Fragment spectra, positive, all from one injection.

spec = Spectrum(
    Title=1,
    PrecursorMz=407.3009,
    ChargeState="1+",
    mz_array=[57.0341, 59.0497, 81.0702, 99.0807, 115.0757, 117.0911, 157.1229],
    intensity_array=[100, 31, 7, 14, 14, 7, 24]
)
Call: Composition C21H43O7+; not identified further. It comes off at 9.4 min.
Peaks: m/z 157.1229 C9H17O2+; m/z 117.0911 C6H13O2+; m/z 115.0757 C6H11O2+; m/z 99.0807 C6H11O+; m/z 81.0702 C6H9+; m/z 59.0497 C3H7O+; m/z 57.0341 C3H5O+

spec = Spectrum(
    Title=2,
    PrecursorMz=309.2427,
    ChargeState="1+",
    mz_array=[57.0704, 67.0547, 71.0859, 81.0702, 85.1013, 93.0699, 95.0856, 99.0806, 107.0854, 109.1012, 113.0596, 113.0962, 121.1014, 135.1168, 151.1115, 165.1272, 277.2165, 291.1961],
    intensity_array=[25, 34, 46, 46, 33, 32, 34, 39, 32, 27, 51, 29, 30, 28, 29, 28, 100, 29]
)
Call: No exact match. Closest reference: FA 18:3;O ([M+H]+ 295.2268), shifted by +14.0157 (+CH2). (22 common, 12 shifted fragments) That gives C19H32O3 ([M+H]+). The scaffold is a hypothesis. It comes off at 9.5 min.
Peaks: m/z 277.2165 C18H29O2+; m/z 165.1272 C11H17O+; m/z 151.1115 C10H15O+; m/z 135.1168 C10H15+; m/z 121.1014 C9H13+; m/z 113.0962 C7H13O+; m/z 109.1012 C8H13+; m/z 107.0854 C8H11+; m/z 99.0806 C6H11O+; m/z 95.0856 C7H11+; m/z 93.0699 C7H9+; m/z 85.1013 C6H13+; m/z 81.0702 C6H9+; m/z 71.0859 C5H11+; m/z 67.0547 C5H7+; m/z 57.0704 C4H9+

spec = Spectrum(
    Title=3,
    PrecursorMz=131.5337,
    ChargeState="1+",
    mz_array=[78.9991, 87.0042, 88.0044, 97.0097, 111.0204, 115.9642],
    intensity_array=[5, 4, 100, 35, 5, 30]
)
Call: No confident match or formula. It comes off at 9.6 min.

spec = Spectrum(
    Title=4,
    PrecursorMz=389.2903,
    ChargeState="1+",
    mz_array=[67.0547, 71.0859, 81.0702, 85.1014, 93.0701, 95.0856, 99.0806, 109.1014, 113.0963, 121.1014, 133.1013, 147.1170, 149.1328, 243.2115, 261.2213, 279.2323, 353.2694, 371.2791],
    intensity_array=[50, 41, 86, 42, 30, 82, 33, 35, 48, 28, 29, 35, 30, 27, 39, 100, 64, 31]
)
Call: Likely formula C21H40O6 ([M+H]+, ion C21H41O6+). It comes off at 9.7 min.
Peaks: m/z 371.2791 C21H39O5+; m/z 353.2694 C21H37O4+; m/z 279.2323 C18H31O2+; m/z 261.2213 C18H29O+; m/z 243.2115 C18H27+; m/z 149.1328 C11H17+; m/z 147.1170 C11H15+; m/z 133.1013 C10H13+; m/z 121.1014 C9H13+; m/z 113.0963 C7H13O+; m/z 109.1014 C8H13+; m/z 99.0806 C6H11O+; m/z 95.0856 C7H11+; m/z 93.0701 C7H9+; m/z 85.1014 C6H13+; m/z 81.0702 C6H9+; m/z 71.0859 C5H11+; m/z 67.0547 C5H7+

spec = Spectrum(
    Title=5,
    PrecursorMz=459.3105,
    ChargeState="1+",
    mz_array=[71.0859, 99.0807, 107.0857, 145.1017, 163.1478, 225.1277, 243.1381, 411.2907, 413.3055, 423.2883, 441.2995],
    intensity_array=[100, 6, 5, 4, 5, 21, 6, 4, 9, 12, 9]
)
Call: Composition C28H43O5+; not identified further. It comes off at 10.0 min.
Peaks: m/z 441.2995 C28H41O4+; m/z 413.3055 C27H41O3+; m/z 411.2907 C27H39O3+; m/z 243.1381 C16H19O2+; m/z 225.1277 C16H17O+; m/z 163.1478 C12H19+; m/z 145.1017 C11H13+; m/z 107.0857 C8H11+; m/z 99.0807 C6H11O+; m/z 71.0859 C5H11+

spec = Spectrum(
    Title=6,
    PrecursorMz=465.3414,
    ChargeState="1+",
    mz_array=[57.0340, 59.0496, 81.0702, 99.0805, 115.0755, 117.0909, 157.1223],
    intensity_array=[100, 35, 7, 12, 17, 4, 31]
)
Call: Composition C24H49O8+; not identified further. Likely class: Organooxygen compounds. It comes off at 10.1 min.
Peaks: m/z 157.1223 C9H17O2+; m/z 117.0909 C6H13O2+; m/z 115.0755 C6H11O2+; m/z 99.0805 C6H11O+; m/z 81.0702 C6H9+; m/z 59.0496 C3H7O+; m/z 57.0340 C3H5O+

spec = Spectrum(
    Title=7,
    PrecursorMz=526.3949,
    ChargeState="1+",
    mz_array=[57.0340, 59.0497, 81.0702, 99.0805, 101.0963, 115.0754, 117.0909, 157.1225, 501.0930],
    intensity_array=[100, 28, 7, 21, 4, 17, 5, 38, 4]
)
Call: Likely formula C26H52O9 ([M+NH4]+, ion C26H56NO9+). It comes off at 10.1 min.
Peaks: m/z 157.1225 C9H17O2+; m/z 117.0909 C6H13O2+; m/z 115.0754 C6H11O2+; m/z 101.0963 C6H13O+; m/z 99.0805 C6H11O+; m/z 81.0702 C6H9+; m/z 59.0497 C3H7O+; m/z 57.0340 C3H5O+

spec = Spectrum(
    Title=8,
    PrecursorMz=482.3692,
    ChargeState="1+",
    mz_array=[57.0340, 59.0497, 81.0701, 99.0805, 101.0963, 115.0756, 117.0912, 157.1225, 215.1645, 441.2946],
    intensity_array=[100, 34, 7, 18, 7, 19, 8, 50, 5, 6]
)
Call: Likely formula C24H48O8 ([M+NH4]+, ion C24H52NO8+). It comes off at 10.1 min.
Candidates for C24H48O8 [M+NH4]+, with the chance of each: 0.22 C=CCOCC(C)OCC(C)OCC(C)OCC(C)OCC(C)OCC(C)OCC(C)O (in silico); 0.78 other
Peaks: m/z 215.1645 C12H23O3+; m/z 157.1225 C9H17O2+; m/z 117.0912 C6H13O2+; m/z 115.0756 C6H11O2+; m/z 101.0963 C6H13O+; m/z 99.0805 C6H11O+; m/z 81.0701 C6H9+; m/z 59.0497 C3H7O+; m/z 57.0340 C3H5O+

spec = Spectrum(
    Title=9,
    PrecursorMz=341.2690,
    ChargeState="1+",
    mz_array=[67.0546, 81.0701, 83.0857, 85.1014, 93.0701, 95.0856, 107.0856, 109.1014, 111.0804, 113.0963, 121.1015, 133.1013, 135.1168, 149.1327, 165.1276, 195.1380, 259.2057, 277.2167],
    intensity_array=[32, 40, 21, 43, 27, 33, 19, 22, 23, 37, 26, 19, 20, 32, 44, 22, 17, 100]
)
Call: Likely formula C20H36O4 ([M+H]+, ion C20H37O4+). It comes off at 10.2 min.
Candidates for C20H36O4 [M+H]+, with the chance of each: 0.24 dimethyl (E)-octadec-9-enedioate, COC(=O)CCCCCCCC=CCCCCCCCC(=O)OC; 0.76 other
Peaks: m/z 277.2167 C18H29O2+; m/z 259.2057 C18H27O+; m/z 195.1380 C12H19O2+; m/z 165.1276 C11H17O+; m/z 149.1327 C11H17+; m/z 135.1168 C10H15+; m/z 133.1013 C10H13+; m/z 121.1015 C9H13+; m/z 113.0963 C7H13O+; m/z 111.0804 C7H11O+; m/z 109.1014 C8H13+; m/z 107.0856 C8H11+; m/z 95.0856 C7H11+; m/z 93.0701 C7H9+; m/z 85.1014 C6H13+; m/z 83.0857 C6H11+; m/z 81.0701 C6H9+; m/z 67.0546 C5H7+

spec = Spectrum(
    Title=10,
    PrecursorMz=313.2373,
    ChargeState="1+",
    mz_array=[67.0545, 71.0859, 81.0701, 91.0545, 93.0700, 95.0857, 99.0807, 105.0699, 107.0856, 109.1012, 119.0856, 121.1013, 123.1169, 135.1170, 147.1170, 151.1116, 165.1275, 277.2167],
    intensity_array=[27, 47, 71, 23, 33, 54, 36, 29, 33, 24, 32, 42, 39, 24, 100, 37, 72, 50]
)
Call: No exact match. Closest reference: FA 18:3;O ([M+H]+ 295.2268), shifted by +18.0106 (+H2O). 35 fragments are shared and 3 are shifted. Ion formula C18H33O4+. Reads as water added: a hydrated form, or a less dehydrated ion of the same compound. The link is tentative. It comes off at 10.2 min.
Peaks: m/z 277.2167 C18H29O2+; m/z 165.1275 C11H17O+; m/z 151.1116 C10H15O+; m/z 147.1170 C11H15+; m/z 135.1170 C10H15+; m/z 123.1169 C9H15+; m/z 121.1013 C9H13+; m/z 119.0856 C9H11+; m/z 109.1012 C8H13+; m/z 107.0856 C8H11+; m/z 105.0699 C8H9+; m/z 99.0807 C6H11O+; m/z 95.0857 C7H11+; m/z 93.0700 C7H9+; m/z 91.0545 C7H7+; m/z 81.0701 C6H9+; m/z 71.0859 C5H11+; m/z 67.0545 C5H7+

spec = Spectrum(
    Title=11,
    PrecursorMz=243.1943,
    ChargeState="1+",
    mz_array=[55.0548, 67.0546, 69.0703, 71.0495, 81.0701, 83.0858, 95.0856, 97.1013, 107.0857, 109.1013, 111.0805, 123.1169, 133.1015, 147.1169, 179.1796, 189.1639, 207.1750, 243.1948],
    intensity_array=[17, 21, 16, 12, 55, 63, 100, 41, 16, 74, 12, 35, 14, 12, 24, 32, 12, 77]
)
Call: Likely formula C14H26O3 ([M+H]+, ion C14H27O3+). It comes off at 10.3 min.
Candidates for C14H26O3 [M+H]+, with the chance of each: 0.12 13-keto myristic acid, CC(=O)CCCCCCCCCCCC(=O)O; 0.88 other
Peaks: m/z 243.1948 precursor; m/z 207.1750 C14H23O+; m/z 189.1639 C14H21+; m/z 179.1796 C13H23+; m/z 147.1169 C11H15+; m/z 133.1015 C10H13+; m/z 123.1169 C9H15+; m/z 111.0805 C7H11O+; m/z 109.1013 C8H13+; m/z 107.0857 C8H11+; m/z 97.1013 C7H13+; m/z 95.0856 C7H11+; m/z 83.0858 C6H11+; m/z 81.0701 C6H9+; m/z 71.0495 C4H7O+; m/z 69.0703 C5H9+; m/z 67.0546 C5H7+; m/z 55.0548 C4H7+

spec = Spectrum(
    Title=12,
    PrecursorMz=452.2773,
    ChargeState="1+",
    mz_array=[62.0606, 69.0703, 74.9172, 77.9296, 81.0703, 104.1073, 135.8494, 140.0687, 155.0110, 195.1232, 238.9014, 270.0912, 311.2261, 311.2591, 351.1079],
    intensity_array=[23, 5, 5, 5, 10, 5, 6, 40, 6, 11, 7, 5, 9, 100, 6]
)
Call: Fragments are those of a lysophosphatidylethanolamine. Mass fits LPE 16:1, C21H42NO7P, as [M+H]+. It comes off at 10.6 min.
Peaks: m/z 311.2591 C19H35O3+; m/z 155.0110 C3H8O5P+; m/z 81.0703 C6H9+; m/z 69.0703 C5H9+; m/z 62.0606 C2H8NO+

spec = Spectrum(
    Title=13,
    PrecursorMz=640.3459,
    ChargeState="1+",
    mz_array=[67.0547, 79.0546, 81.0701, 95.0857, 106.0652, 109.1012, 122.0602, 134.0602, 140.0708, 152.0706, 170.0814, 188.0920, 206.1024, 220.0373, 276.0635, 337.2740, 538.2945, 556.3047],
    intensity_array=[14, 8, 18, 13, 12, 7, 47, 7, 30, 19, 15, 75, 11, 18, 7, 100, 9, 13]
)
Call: Likely formula C29H54NO12P ([M+H]+, ion C29H55NO12P+). It comes off at 10.6 min.
Candidates for C29H54NO12P [M+H]+, with the chance of each: 0.39 CCCCCC=CCC=CCCCCCCCC(=O)OCC(O)COP(=O)(O)OCCNCC1(O)OCC(O)C(O)C1O; 0.27 CCCCCC=CCC=CCCCCCCCC(=O)OC(CO)COP(=O)(O)OCCNCC1(O)OCC(O)C(O)C1O; 0.06 Hexosyl LPE 18:2, CCCCCC=CCC=CCCCCCCCC(=O)OC(CO)COP(=O)(O)OCCNC1OC(CO)C(O)C(O)C1O; 0.28 other
Peaks: m/z 556.3047 C28H47NO8P+; m/z 538.2945 C28H45NO7P+; m/z 337.2740 C21H37O3+; m/z 276.0635 C10H15NO6P+; m/z 220.0373 C7H11NO5P+; m/z 206.1024 C8H16NO5+; m/z 188.0920 C8H14NO4+; m/z 170.0814 C8H12NO3+; m/z 152.0706 C8H10NO2+; m/z 140.0708 C7H10NO2+; m/z 134.0602 C8H8NO+; m/z 122.0602 C7H8NO+; m/z 109.1012 C8H13+; m/z 106.0652 C7H8N+; m/z 95.0857 C7H11+; m/z 81.0701 C6H9+; m/z 79.0546 C6H7+; m/z 67.0547 C5H7+

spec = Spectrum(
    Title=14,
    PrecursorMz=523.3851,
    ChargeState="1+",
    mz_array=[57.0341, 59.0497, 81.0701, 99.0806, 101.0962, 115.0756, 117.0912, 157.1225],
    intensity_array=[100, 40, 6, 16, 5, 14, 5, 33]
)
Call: Composition C27H55O9+; not identified further. It comes off at 10.6 min.
Peaks: m/z 157.1225 C9H17O2+; m/z 117.0912 C6H13O2+; m/z 115.0756 C6H11O2+; m/z 101.0962 C6H13O+; m/z 99.0806 C6H11O+; m/z 81.0701 C6H9+; m/z 59.0497 C3H7O+; m/z 57.0341 C3H5O+

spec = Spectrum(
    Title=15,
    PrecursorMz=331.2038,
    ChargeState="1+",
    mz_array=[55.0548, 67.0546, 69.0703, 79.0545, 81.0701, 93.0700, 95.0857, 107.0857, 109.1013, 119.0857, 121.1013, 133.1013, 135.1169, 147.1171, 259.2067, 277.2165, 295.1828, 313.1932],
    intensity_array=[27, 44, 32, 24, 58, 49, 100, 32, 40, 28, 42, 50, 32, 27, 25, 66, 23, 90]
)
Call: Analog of FA 18:2;O; mass difference +33.9610, +Cl -H. (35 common, 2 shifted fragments) So [M+H]+ of C18H31ClO3. The link is tentative. It comes off at 10.6 min.
Peaks: m/z 313.1932 C18H30ClO2+; m/z 295.1828 C18H28ClO+; m/z 147.1171 C11H15+; m/z 135.1169 C10H15+; m/z 133.1013 C10H13+; m/z 121.1013 C9H13+; m/z 119.0857 C9H11+; m/z 109.1013 C8H13+; m/z 107.0857 C8H11+; m/z 95.0857 C7H11+; m/z 93.0700 C7H9+; m/z 81.0701 C6H9+; m/z 79.0545 C6H7+; m/z 69.0703 C5H9+; m/z 67.0546 C5H7+; m/z 55.0548 C4H7+

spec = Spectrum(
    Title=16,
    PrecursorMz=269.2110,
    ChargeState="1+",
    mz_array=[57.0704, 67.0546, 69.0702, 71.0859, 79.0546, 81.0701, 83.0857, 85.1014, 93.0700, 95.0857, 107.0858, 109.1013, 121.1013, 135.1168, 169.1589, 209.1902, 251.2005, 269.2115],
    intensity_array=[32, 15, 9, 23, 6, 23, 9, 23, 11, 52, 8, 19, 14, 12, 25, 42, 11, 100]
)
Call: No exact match. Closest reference: 8-hydroxy-8-(3-octyloxiran-2-yl)octanoic acid, CCCCCCCCC1OC1C(O)CCCCCCC(=O)O ([M+H-H2O]+ 297.2424), shifted by -28.0313 (-C2H4). 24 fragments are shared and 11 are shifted. Ion formula C16H29O3+. The link is tentative. It comes off at 10.8 min.
Peaks: m/z 269.2115 precursor; m/z 251.2005 C16H27O2+; m/z 135.1168 C10H15+; m/z 121.1013 C9H13+; m/z 109.1013 C8H13+; m/z 107.0858 C8H11+; m/z 95.0857 C7H11+; m/z 93.0700 C7H9+; m/z 85.1014 C6H13+; m/z 83.0857 C6H11+; m/z 81.0701 C6H9+; m/z 79.0546 C6H7+; m/z 71.0859 C5H11+; m/z 69.0702 C5H9+; m/z 67.0546 C5H7+; m/z 57.0704 C4H9+

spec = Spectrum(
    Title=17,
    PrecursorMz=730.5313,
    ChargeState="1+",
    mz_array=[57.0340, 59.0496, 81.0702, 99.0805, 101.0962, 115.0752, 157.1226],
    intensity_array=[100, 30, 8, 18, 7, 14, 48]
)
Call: Likely formula C36H72O13 ([M+NH4]+, ion C36H76NO13+). It comes off at 10.8 min.
Candidates for C36H72O13 [M+NH4]+, with the chance of each: 0.05 CC(O)COC(C)COC(C)COC(C)COC(C)COC(C)COC(C)COC(C)COC(C)COC(C)COC(C)COCC1CO1 (in silico); 0.04 CC(CO)OCC(C)OCC(C)OCC(C)OCC(C)OCC(C)OCC(C)OCC(C)OCC(C)OCC(C)OCC(C)OCC1CO1 (in silico); 0.03 C=CCOCC(C)OCC(C)OCC(C)OCC(C)OCC(C)OCC(C)OCC(C)OCC(C)OCC(C)OCCOCCOCCO (in silico); 0.88 other
Peaks: m/z 157.1226 C9H17O2+; m/z 115.0752 C6H11O2+; m/z 101.0962 C6H13O+; m/z 99.0805 C6H11O+; m/z 81.0702 C6H9+; m/z 59.0496 C3H7O+; m/z 57.0340 C3H5O+

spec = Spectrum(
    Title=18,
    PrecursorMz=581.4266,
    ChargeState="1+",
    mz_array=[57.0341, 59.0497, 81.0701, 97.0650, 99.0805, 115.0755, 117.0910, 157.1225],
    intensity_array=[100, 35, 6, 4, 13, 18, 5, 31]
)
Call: Composition C30H61O10+; not identified further. It comes off at 10.9 min.
Peaks: m/z 157.1225 C9H17O2+; m/z 117.0910 C6H13O2+; m/z 115.0755 C6H11O2+; m/z 99.0805 C6H11O+; m/z 97.0650 C6H9O+; m/z 81.0701 C6H9+; m/z 59.0497 C3H7O+; m/z 57.0341 C3H5O+

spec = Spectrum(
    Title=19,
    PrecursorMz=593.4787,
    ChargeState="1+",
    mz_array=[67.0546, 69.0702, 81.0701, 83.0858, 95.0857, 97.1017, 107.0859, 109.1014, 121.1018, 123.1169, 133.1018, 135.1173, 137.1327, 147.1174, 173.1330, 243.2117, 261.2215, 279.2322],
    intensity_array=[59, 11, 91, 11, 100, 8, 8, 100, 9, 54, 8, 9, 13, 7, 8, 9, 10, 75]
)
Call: Composition C36H65O6+; not identified further. It comes off at 11.0 min.
Peaks: m/z 279.2322 C18H31O2+; m/z 261.2215 C18H29O+; m/z 243.2117 C18H27+; m/z 173.1330 C13H17+; m/z 147.1174 C11H15+; m/z 137.1327 C10H17+; m/z 135.1173 C10H15+; m/z 133.1018 C10H13+; m/z 123.1169 C9H15+; m/z 121.1018 C9H13+; m/z 109.1014 C8H13+; m/z 107.0859 C8H11+; m/z 97.1017 C7H13+; m/z 95.0857 C7H11+; m/z 83.0858 C6H11+; m/z 81.0701 C6H9+; m/z 69.0702 C5H9+; m/z 67.0546 C5H7+

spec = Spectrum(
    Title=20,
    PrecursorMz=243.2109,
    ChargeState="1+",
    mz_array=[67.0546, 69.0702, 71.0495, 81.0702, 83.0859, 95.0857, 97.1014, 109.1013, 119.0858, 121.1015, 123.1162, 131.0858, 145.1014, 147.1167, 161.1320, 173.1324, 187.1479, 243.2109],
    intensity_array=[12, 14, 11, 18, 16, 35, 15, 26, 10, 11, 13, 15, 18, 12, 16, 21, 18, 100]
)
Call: Composition C18H27+; not identified further. It comes off at 11.0 min.
Peaks: m/z 243.2109 precursor; m/z 187.1479 C14H19+; m/z 173.1324 C13H17+; m/z 161.1320 C12H17+; m/z 147.1167 C11H15+; m/z 145.1014 C11H13+; m/z 131.0858 C10H11+; m/z 123.1162 C9H15+; m/z 121.1015 C9H13+; m/z 119.0858 C9H11+; m/z 109.1013 C8H13+; m/z 97.1014 C7H13+; m/z 95.0857 C7H11+; m/z 83.0859 C6H11+; m/z 81.0702 C6H9+; m/z 69.0702 C5H9+; m/z 67.0546 C5H7+

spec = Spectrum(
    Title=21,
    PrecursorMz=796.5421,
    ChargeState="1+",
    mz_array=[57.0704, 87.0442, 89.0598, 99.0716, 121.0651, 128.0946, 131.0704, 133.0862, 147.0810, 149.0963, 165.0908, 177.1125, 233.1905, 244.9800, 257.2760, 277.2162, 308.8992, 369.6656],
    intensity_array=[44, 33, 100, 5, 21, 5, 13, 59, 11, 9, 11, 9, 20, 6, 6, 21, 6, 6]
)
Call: Likely formula C40H74O14 ([M+NH4]+, ion C40H78NO14+). It comes off at 11.0 min.
Candidates for C40H74O14 [M+NH4]+, with the chance of each: 0.48 Triton X-100.13, CC(C)(C)CC(C)(C)c1ccc(OCCOCCOCCOCCOCCOCCOCCOCCOCCOCCOCCOCCOCCO)cc1; 0.15 CCCCCCCCc1ccc(OCCOCCOCCOCCOCCOCCOCCOCCOCCOCCOCCOCCOCCO)cc1; 0.37 other
Peaks: m/z 277.2162 C18H29O2+; m/z 233.1905 C16H25O+; m/z 177.1125 C8H17O4+; m/z 165.0908 C10H13O2+; m/z 149.0963 C10H13O+; m/z 147.0810 C10H11O+; m/z 133.0862 C6H13O3+; m/z 131.0704 C6H11O3+; m/z 121.0651 C8H9O+; m/z 89.0598 C4H9O2+; m/z 87.0442 C4H7O2+; m/z 57.0704 C4H9+

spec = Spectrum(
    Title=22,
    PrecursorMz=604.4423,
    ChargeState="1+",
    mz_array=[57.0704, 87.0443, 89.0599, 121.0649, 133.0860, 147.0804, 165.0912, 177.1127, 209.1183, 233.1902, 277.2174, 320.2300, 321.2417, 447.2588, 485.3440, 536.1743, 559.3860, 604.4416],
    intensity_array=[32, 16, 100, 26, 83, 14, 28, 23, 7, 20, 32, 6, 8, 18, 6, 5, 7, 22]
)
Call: Likely formula C32H58O9 ([M+NH4]+, ion C32H62NO9+). Likely class: Benzene and substituted derivatives. It comes off at 11.1 min.
Candidates for C32H58O9 [M+NH4]+, with the chance of each: 0.18 CCOCCOCCOCCOCCOCCOCCOCCOCCOc1ccc(C(C)(C)CC(C)(C)C)cc1 (in silico); 0.82 other
Peaks: m/z 604.4416 precursor; m/z 559.3860 C30H55O9+; m/z 447.2588 C22H39O9+; m/z 321.2417 C20H33O3+; m/z 277.2174 C18H29O2+; m/z 233.1902 C16H25O+; m/z 209.1183 C12H17O3+; m/z 165.0912 C10H13O2+; m/z 147.0804 C10H11O+; m/z 121.0649 C8H9O+; m/z 87.0443 C4H7O2+; m/z 57.0704 C4H9+

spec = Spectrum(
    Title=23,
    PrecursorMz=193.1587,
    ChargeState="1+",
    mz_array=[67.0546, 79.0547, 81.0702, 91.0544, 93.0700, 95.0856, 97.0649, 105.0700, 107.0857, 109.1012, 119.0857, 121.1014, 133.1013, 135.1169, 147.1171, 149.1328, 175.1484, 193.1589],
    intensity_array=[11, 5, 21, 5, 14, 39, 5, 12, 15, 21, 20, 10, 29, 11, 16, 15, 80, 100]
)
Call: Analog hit: 12-Hydroxy lauric acid | O=C(O)CCCCCCCCCCCO | [M+H-2H2O]+ | delta +12.0000 | +C. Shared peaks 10, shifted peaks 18. Ion formula C13H21O+. It comes off at 11.2 min.
Peaks: m/z 193.1589 precursor; m/z 175.1484 C13H19+; m/z 149.1328 C11H17+; m/z 147.1171 C11H15+; m/z 135.1169 C10H15+; m/z 133.1013 C10H13+; m/z 121.1014 C9H13+; m/z 119.0857 C9H11+; m/z 109.1012 C8H13+; m/z 107.0857 C8H11+; m/z 105.0700 C8H9+; m/z 97.0649 C6H9O+; m/z 95.0856 C7H11+; m/z 93.0700 C7H9+; m/z 91.0544 C7H7+; m/z 81.0702 C6H9+; m/z 79.0547 C6H7+; m/z 67.0546 C5H7+

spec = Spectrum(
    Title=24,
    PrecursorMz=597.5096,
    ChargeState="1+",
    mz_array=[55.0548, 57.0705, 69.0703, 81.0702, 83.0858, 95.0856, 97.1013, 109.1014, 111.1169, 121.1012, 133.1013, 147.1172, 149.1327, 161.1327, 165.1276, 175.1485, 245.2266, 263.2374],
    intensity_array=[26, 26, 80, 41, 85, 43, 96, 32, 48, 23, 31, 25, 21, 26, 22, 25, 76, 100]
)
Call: Composition C36H69O6+; not identified further. It comes off at 11.2 min.
Peaks: m/z 263.2374 C18H31O+; m/z 245.2266 C18H29+; m/z 175.1485 C13H19+; m/z 165.1276 C11H17O+; m/z 161.1327 C12H17+; m/z 149.1327 C11H17+; m/z 147.1172 C11H15+; m/z 133.1013 C10H13+; m/z 121.1012 C9H13+; m/z 111.1169 C8H15+; m/z 109.1014 C8H13+; m/z 97.1013 C7H13+; m/z 95.0856 C7H11+; m/z 83.0858 C6H11+; m/z 81.0702 C6H9+; m/z 69.0703 C5H9+; m/z 57.0705 C4H9+; m/z 55.0548 C4H7+

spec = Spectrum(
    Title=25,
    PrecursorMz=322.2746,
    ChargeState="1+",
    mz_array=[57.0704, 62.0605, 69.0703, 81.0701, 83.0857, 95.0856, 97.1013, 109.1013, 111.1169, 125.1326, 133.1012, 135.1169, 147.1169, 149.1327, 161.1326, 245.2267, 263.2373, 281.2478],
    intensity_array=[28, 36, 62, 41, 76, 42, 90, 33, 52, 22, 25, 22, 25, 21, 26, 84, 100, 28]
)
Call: Composition C20H36NO2+; not identified further. It comes off at 11.2 min.
Peaks: m/z 281.2478 C18H33O2+; m/z 263.2373 C18H31O+; m/z 245.2267 C18H29+; m/z 161.1326 C12H17+; m/z 149.1327 C11H17+; m/z 147.1169 C11H15+; m/z 135.1169 C10H15+; m/z 133.1012 C10H13+; m/z 125.1326 C9H17+; m/z 111.1169 C8H15+; m/z 109.1013 C8H13+; m/z 97.1013 C7H13+; m/z 95.0856 C7H11+; m/z 83.0857 C6H11+; m/z 81.0701 C6H9+; m/z 69.0703 C5H9+; m/z 62.0605 C2H8NO+; m/z 57.0704 C4H9+

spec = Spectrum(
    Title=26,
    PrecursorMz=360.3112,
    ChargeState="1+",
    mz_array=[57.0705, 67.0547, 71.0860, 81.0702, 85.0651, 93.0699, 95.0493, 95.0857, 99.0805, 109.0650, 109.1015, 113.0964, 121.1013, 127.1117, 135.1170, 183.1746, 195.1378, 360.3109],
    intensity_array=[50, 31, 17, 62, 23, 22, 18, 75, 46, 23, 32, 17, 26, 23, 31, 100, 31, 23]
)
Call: Ion formula probably C20H42NO4+. This ion alone may not settle the call. It comes off at 11.2 min.
Peaks: m/z 360.3109 precursor; m/z 195.1378 C12H19O2+; m/z 183.1746 C12H23O+; m/z 135.1170 C10H15+; m/z 127.1117 C8H15O+; m/z 121.1013 C9H13+; m/z 113.0964 C7H13O+; m/z 109.1015 C8H13+; m/z 109.0650 C7H9O+; m/z 99.0805 C6H11O+; m/z 95.0857 C7H11+; m/z 95.0493 C6H7O+; m/z 93.0699 C7H9+; m/z 85.0651 C5H9O+; m/z 81.0702 C6H9+; m/z 71.0860 C5H11+; m/z 67.0547 C5H7+; m/z 57.0705 C4H9+

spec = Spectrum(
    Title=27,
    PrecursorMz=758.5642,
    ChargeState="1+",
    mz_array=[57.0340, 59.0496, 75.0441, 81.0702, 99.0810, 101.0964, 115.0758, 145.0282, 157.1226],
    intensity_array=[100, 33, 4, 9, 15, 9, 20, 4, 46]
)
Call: Composition C38H80NO13+; not identified further. It comes off at 11.3 min.
Candidates for C38H76O13 [M+NH4]+, with the chance of each: 0.14 C=CCOC(C)COC(C)COC(C)COC(C)COC(C)COC(C)COC(C)COC(C)COC(C)COC(C)COC(C)COCCO (in silico); 0.06 C=COCC(C)OCC(C)OCC(C)OCC(C)OCC(C)OCC(C)OCC(C)OCC(C)OCC(C)OCC(C)OCC(C)OCC(C)O (in silico); 0.04 CCC(C)C(=O)OC(C)COC(C)COC(C)COC(C)COC(C)COC(C)COC(C)COC(C)COC(C)COC(C)COC(C)CO; 0.76 other
Peaks: m/z 157.1226 C9H17O2+; m/z 145.0282 C9H5O2+; m/z 115.0758 C6H11O2+; m/z 101.0964 C6H13O+; m/z 99.0810 C6H11O+; m/z 81.0702 C6H9+; m/z 75.0441 C3H7O2+; m/z 59.0496 C3H7O+; m/z 57.0340 C3H5O+

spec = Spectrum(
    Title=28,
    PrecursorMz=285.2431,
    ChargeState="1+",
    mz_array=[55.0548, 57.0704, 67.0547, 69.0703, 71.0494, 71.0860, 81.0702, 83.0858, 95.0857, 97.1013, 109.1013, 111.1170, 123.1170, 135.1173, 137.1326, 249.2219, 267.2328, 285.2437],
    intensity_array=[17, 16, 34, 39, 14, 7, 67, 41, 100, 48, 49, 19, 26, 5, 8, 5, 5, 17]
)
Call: Composition C17H33O3+; not identified further. It comes off at 11.3 min.
Peaks: m/z 285.2437 precursor; m/z 267.2328 C17H31O2+; m/z 249.2219 C17H29O+; m/z 137.1326 C10H17+; m/z 135.1173 C10H15+; m/z 123.1170 C9H15+; m/z 111.1170 C8H15+; m/z 109.1013 C8H13+; m/z 97.1013 C7H13+; m/z 95.0857 C7H11+; m/z 83.0858 C6H11+; m/z 81.0702 C6H9+; m/z 71.0860 C5H11+; m/z 71.0494 C4H7O+; m/z 69.0703 C5H9+; m/z 67.0547 C5H7+; m/z 57.0704 C4H9+; m/z 55.0548 C4H7+

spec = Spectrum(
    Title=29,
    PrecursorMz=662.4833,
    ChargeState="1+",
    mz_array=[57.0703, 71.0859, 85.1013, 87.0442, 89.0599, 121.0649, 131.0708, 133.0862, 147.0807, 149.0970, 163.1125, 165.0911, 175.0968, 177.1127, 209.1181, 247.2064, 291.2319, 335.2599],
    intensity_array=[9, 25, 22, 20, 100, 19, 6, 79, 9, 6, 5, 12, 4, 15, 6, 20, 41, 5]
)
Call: Likely formula C35H64O10 ([M+NH4]+, ion C35H68NO10+). It comes off at 11.3 min.
Candidates for C35H64O10 [M+NH4]+, with the chance of each: 0.14 CCCCCCCCCc1ccc(OCCOCCOCCOCCOCCOCCOCCOCCOCCOCC)cc1; 0.05 CCCCCCCCCCCc1ccc(OCCOCCOCCOCCOCCOCCOCCOCCOCCO)cc1 (in silico); 0.81 other
Peaks: m/z 291.2319 C19H31O2+; m/z 247.2064 C17H27O+; m/z 209.1181 C12H17O3+; m/z 175.0968 C8H15O4+; m/z 165.0911 C10H13O2+; m/z 163.1125 C11H15O+; m/z 149.0970 C10H13O+; m/z 147.0807 C10H11O+; m/z 131.0708 C6H11O3+; m/z 121.0649 C8H9O+; m/z 87.0442 C4H7O2+; m/z 85.1013 C6H13+; m/z 71.0859 C5H11+; m/z 57.0703 C4H9+

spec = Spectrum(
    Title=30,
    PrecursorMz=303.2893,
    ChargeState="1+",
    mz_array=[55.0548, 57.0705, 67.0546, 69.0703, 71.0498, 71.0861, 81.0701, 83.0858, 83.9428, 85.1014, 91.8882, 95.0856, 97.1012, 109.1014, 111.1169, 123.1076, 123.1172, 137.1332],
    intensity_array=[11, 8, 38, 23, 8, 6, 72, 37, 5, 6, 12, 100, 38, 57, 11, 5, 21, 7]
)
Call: Likely formula C18H38O3 ([M+H]+, ion C18H39O3+). Likely class: Fatty Acyls. It comes off at 11.6 min.
Candidates for C18H38O3 [M+H]+, with the chance of each: 0.08 octadecane-1,4,18-triol, OCCCCCCCCCCCCCCC(O)CCCO; 0.03 octadecane-1,9,18-triol, OCCCCCCCCCC(O)CCCCCCCCO; 0.89 other
Peaks: m/z 137.1332 C10H17+; m/z 123.1172 C9H15+; m/z 111.1169 C8H15+; m/z 109.1014 C8H13+; m/z 97.1012 C7H13+; m/z 95.0856 C7H11+; m/z 85.1014 C6H13+; m/z 83.0858 C6H11+; m/z 81.0701 C6H9+; m/z 71.0861 C5H11+; m/z 71.0498 C4H7O+; m/z 69.0703 C5H9+; m/z 67.0546 C5H7+; m/z 57.0705 C4H9+; m/z 55.0548 C4H7+

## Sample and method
Instrument: Q Exactive
Material: Burger
Extract: methanol-water 1:1
Method: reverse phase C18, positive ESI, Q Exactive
Dataset: Burger ingredients common human diet
Repository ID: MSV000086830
